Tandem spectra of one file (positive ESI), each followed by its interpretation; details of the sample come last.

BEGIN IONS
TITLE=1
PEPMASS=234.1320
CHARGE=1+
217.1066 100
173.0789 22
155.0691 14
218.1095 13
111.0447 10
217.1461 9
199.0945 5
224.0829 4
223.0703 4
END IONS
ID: C10H20NO5+; most likely C10H16O5 as [M+NH4]+. No structure assigned. Estimated probability 0.92. Retention 2.7 min.
Structure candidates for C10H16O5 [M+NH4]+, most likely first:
Lactone G (AA-DEG), O=C1CCCCC(=O)OCCOCCO1, p=0.26
not listed, p=0.74
Peak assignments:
217.1066 = C10H17O5+ (loss of NH3)
199.0945 = C10H15O4+ (loss of H2O + NH3)
155.0691 = C8H11O3+ (loss of C2H9NO2)
111.0447 = C6H7O2+

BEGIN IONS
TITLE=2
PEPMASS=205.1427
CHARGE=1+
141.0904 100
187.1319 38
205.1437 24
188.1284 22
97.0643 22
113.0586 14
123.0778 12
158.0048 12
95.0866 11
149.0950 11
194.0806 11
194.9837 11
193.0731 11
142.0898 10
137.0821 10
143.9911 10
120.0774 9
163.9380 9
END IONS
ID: The ion is C10H21O4+. Estimated probability 0.94. Retention 2.9 min.
Structure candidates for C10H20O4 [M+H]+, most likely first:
1,1,2,2-tetramethoxycyclohexane, COC1(OC)CCCCC1(OC)OC, p=0.13
not listed, p=0.87
Peak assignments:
205.1437 = precursor
187.1319 = C10H19O3+ (loss of H2O)
141.0904 = C8H13O2+ (loss of C2H8O2)
97.0643 = C6H9O+

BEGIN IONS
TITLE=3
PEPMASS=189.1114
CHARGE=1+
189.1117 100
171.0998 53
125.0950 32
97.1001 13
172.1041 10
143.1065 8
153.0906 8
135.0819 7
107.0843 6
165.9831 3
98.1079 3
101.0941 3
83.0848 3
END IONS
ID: [M+H]+ of Azelaic acid (C9H16O4); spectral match. O=C(O)CCCCCCCC(=O)O No standard was run, so an isomer is possible. Compound class: Lipids and lipid-like molecules / Fatty Acyls. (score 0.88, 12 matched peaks). Retention 3.2 min.
Peak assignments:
189.1117 = precursor
171.0998 = C9H15O3+ (loss of H2O)
153.0906 = C9H13O2+ (loss of 2 H2O)
143.1065 = C8H15O2+ (loss of CH2O2)
125.0950 = C8H13O+ (loss of CH2O2 + H2O)
107.0843 = C8H11+ (loss of CH6O4)
97.1001 = C7H13+ (loss of C2H4O4)
83.0848 = C6H11+

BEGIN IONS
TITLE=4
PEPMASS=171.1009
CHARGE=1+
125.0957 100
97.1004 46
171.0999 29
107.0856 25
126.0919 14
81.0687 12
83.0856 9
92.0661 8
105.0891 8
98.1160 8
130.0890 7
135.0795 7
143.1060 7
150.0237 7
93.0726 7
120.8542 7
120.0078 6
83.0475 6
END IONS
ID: The ion is C9H15O3+. Estimated probability 0.98. Retention 3.2 min.
Structure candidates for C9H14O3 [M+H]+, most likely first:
3-butyl-3-methyloxolane-2,5-dione, CCCCC1(C)CC(=O)OC1=O, p=0.05
3,3,4,4-tetramethyloxane-2,6-dione, CC1(C)CC(=O)OC(=O)C1(C)C, p=0.05
3-methyl-3-propyloxane-2,6-dione, CCCC1(C)CCC(=O)OC1=O, p=0.03
not listed, p=0.87
Peak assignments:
171.0999 = precursor
143.1060 = C8H15O2+ (loss of CO)
135.0795 = C9H11O+ (loss of 2 H2O)
125.0957 = C8H13O+ (loss of CH2O2)
107.0856 = C8H11+ (loss of CH2O2 + H2O)
97.1004 = C7H13+ (loss of C2H2O3)
83.0856 = C6H11+ (loss of C3H4O3)
81.0687 = C6H9+ (loss of C3H6O3)

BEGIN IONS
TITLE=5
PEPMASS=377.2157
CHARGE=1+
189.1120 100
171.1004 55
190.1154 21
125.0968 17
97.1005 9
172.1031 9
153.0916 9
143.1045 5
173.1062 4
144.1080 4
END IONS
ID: The ion is C18H33O8+. Another ion of the same compound would help confirm this. Estimated probability 0.93. Retention 3.2 min.
Peak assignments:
189.1120 = C9H17O4+
171.1004 = C9H15O3+
153.0916 = C9H13O2+
125.0968 = C8H13O+
97.1005 = C7H13+

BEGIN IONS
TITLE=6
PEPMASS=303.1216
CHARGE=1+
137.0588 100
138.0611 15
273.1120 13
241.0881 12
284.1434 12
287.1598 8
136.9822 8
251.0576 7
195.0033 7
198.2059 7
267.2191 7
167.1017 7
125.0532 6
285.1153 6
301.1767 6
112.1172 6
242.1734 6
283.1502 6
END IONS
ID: The ion is C17H19O5+. Estimated probability 0.94. Retention 3.6 min.
Peak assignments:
273.1120 = C16H17O4+ (loss of CH2O)
137.0588 = C8H9O2+

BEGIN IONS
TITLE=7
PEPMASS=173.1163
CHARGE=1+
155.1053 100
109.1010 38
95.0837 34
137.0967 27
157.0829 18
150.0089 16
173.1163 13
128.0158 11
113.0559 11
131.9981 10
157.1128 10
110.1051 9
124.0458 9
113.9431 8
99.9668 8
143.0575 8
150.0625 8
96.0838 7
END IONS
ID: C9H17O3+; most likely C9H16O3 as [M+H]+. No structure assigned. Estimated probability 0.93. Retention 3.9 min.
Peak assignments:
173.1163 = precursor
155.1053 = C9H15O2+ (loss of H2O)
137.0967 = C9H13O+ (loss of 2 H2O)
109.1010 = C8H13+ (loss of CH2O2 + H2O)

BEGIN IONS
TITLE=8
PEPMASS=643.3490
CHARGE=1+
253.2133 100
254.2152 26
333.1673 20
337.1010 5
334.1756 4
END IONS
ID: The ion is C28H60NaO10S2+. Likely class: Organic sulfuric acids and derivatives. Estimated probability 0.96. Retention 5.6 min.
Structure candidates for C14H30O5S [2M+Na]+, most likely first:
C12-ae1s (tentative), CCCCCCCCCCCCOCCOS(=O)(=O)O, p=0.30
not listed, p=0.70
Peak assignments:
253.2133 = C14H30NaO2+

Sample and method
Sample origin: Homo sapiens
Mass spectrometer: maXis
Sample metadata: material: skin swab, middle finger; extract: ethanol-water (1:1); clinical group: healthy; method: C18 reverse phase, ESI positive, maXis Impact HD
Project: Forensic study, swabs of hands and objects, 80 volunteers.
Tags: Forensic, Objects, Human habitat, Hands, Skin, Swab
MassIVE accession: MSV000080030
